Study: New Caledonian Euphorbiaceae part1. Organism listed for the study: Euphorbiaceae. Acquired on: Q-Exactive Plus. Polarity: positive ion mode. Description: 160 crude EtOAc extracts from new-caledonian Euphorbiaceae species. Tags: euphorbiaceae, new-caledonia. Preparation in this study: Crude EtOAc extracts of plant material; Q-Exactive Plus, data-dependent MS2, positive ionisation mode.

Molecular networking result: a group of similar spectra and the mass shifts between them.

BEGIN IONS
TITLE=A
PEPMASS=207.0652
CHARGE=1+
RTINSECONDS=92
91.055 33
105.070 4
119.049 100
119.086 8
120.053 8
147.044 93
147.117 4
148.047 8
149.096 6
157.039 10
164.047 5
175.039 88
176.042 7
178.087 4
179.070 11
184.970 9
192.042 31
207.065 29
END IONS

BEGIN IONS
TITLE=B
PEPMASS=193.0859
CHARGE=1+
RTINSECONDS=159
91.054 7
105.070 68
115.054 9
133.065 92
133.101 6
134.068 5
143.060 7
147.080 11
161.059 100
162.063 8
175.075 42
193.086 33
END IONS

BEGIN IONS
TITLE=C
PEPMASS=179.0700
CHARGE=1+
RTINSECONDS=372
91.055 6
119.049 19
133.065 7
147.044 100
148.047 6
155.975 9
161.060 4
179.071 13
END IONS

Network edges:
A vs B: delta m/z 13.979, +O -H2
B vs C: delta m/z 14.016, +CH2

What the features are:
A: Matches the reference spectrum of Sinapic acid. Formula C11H12O5, ion [M+H-H2O]+, structure COc1cc(C=CC(=O)O)cc(OC)c1O. Class: Phenylpropanoids and polyketides / Cinnamic acids and derivatives.
B: Fragment formulas: 161.059 C10H9O2+, 133.065 C9H9O+, 105.070 C8H9+. Putatively Sinapyl alcohol (C11H14O4, [M+H-H2O]+): COc1cc(C=CCO)cc(OC)c1O. (Benzenoids / Phenols)
C: C10H10O3, [M+H]+: Coniferyl aldehyde or an isomer (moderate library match). COc1cc(C=CC=O)ccc1O. Compound class: Phenols.
